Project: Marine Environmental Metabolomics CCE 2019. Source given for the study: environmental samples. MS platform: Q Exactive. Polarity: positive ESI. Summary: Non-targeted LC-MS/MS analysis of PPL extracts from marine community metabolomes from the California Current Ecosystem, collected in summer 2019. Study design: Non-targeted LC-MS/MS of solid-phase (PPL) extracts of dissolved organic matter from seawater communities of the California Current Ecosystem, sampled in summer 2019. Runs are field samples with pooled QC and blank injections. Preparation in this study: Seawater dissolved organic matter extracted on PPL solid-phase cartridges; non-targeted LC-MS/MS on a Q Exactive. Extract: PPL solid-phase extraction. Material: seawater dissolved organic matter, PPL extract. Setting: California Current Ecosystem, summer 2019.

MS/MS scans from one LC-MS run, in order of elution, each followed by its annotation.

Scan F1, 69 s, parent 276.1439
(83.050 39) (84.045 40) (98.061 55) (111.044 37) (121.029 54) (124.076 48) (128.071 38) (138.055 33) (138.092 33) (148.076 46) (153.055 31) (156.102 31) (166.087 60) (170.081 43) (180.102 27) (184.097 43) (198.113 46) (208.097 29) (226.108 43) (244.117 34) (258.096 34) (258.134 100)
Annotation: Best ion formula, uncertain: C12H22NO6+.
Peak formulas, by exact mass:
  83.050 C5H7O+
  84.045 C4H6NO+
  98.061 C5H8NO+
  111.044 C6H7O2+
  121.029 C7H5O2+
  124.076 C7H10NO+
  128.071 C6H10NO2+
  138.055 C7H8NO2+
  138.092 C8H12NO+
  148.076 C9H10NO+
  156.102 C8H14NO2+
  166.087 C9H12NO2+
  170.081 C8H12NO3+
  180.102 C10H14NO2+
  184.097 C9H14NO3+
  198.113 C10H16NO3+
  208.097 C11H14NO3+
  226.108 C11H16NO4+
  258.134 C12H20NO5+

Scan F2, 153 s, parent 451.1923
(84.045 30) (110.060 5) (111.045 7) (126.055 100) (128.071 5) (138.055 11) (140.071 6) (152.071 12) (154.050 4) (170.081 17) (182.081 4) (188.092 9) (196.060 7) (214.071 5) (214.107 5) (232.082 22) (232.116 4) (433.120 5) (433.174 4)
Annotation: Ion C18H31N2O11+, likely [M+H]+ of C18H30N2O11; structure open.
Peak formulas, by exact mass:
  84.045 C4H6NO+
  110.060 C6H8NO+
  111.045 C6H7O2+
  126.055 C6H8NO2+
  128.071 C6H10NO2+
  138.055 C7H8NO2+
  140.071 C7H10NO2+
  152.071 C8H10NO2+
  154.050 C7H8NO3+
  170.081 C8H12NO3+
  182.081 C9H12NO3+
  188.092 C8H14NO4+
  196.060 C9H10NO4+
  214.071 C9H12NO5+
  232.082 C9H14NO6+

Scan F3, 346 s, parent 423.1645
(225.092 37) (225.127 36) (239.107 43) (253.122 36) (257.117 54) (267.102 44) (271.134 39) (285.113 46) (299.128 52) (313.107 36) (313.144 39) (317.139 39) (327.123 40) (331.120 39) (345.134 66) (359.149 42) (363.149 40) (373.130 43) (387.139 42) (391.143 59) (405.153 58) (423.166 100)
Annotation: Ion C21H27O9+, likely [M+H]+ of C21H26O9; structure open.
Peak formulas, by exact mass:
  225.092 C15H13O2+
  225.127 C16H17O+
  239.107 C16H15O2+
  271.134 C17H19O3+
  285.113 C17H17O4+
  299.128 C18H19O4+
  313.107 C18H17O5+
  313.144 C19H21O4+
  317.139 C18H21O5+
  327.123 C19H19O5+
  345.134 C19H21O6+
  359.149 C20H23O6+
  373.130 C20H21O7+
  423.166 precursor

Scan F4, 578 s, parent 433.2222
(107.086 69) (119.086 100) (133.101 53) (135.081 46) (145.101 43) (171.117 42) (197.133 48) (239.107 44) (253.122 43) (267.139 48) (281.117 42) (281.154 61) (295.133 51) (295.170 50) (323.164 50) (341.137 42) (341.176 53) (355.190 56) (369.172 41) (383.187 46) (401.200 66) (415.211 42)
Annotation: The ion is C24H33O7+.
Peak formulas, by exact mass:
  107.086 C8H11+
  119.086 C9H11+
  133.101 C10H13+
  135.081 C9H11O+
  145.101 C11H13+
  171.117 C13H15+
  197.133 C15H17+
  239.107 C16H15O2+
  253.122 C17H17O2+
  267.139 C18H19O2+
  281.154 C19H21O2+
  295.170 C20H23O2+
  323.164 C21H23O3+
  341.176 C21H25O4+
  369.172 C22H25O5+
  383.187 C23H27O5+

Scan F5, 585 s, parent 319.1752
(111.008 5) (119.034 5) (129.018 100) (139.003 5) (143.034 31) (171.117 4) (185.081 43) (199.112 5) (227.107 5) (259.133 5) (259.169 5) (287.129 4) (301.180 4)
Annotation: Ion C15H27O7+, likely [M+H]+ of C15H26O7; structure open. Class: Carboxylic acids and derivatives.
Peak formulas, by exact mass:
  111.008 C5H3O3+
  119.034 C4H7O4+
  129.018 C5H5O4+
  143.034 C6H7O4+
  171.117 C13H15+
  185.081 C9H13O4+
  199.112 C14H15O+
Candidates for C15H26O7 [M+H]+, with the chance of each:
  0.12 CCCCOC(=O)CC(O)(CC(=O)OCCCC)C(=O)OC (in silico)
  0.07 CCCCOC(=O)CC(O)(CC(=O)OC)C(=O)OCCCC (in silico)
  0.03 CCCCOC(CC(=O)OC)(CC(=O)OCCC)C(=O)OC
  0.78 other

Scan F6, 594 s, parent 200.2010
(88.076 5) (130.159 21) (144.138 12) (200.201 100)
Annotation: Ion C12H26NO+, likely [M+H]+ of C12H25NO; structure open.
Peak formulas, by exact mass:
  88.076 C4H10NO+
  130.159 C8H20N+
  144.138 C8H18NO+
  200.201 precursor
Candidates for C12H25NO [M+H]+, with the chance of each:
  0.28 N,N-dibutylbutanamide, CCCCN(CCCC)C(=O)CCC
  0.14 N,N-dibutyl-2-methylpropanamide, CCCCN(CCCC)C(=O)C(C)C
  0.58 other

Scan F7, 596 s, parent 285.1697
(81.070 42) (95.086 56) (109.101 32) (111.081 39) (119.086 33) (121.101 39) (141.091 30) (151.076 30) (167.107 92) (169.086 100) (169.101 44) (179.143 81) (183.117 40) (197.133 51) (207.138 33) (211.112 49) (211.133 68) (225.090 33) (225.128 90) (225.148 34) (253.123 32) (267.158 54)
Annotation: Ion C15H25O5+, likely [M+H]+ of C15H24O5; structure open.
Peak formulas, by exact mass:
  81.070 C6H9+
  95.086 C7H11+
  109.101 C8H13+
  111.081 C7H11O+
  119.086 C9H11+
  121.101 C9H13+
  141.091 C8H13O2+
  151.076 C9H11O2+
  167.107 C10H15O2+
  169.086 C9H13O3+
  169.101 C13H13+
  179.143 C12H19O+
  183.117 C14H15+
  207.138 C13H19O2+
  211.133 C12H19O3+
  225.148 C13H21O3+

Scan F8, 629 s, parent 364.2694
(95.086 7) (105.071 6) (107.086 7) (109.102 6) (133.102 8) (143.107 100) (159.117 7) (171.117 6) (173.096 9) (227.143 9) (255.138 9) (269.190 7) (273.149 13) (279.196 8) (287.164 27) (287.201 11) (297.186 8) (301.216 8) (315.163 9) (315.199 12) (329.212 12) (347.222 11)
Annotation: Ion C18H38NO6+, likely [M+NH4]+ of C18H34O6; structure open.
Peak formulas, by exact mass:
  95.086 C7H11+
  105.071 C8H9+
  107.086 C8H11+
  109.102 C8H13+
  133.102 C10H13+
  143.107 C8H15O2+
  159.117 C12H15+
  171.117 C13H15+
  173.096 C12H13O+
  279.196 C17H27O3+
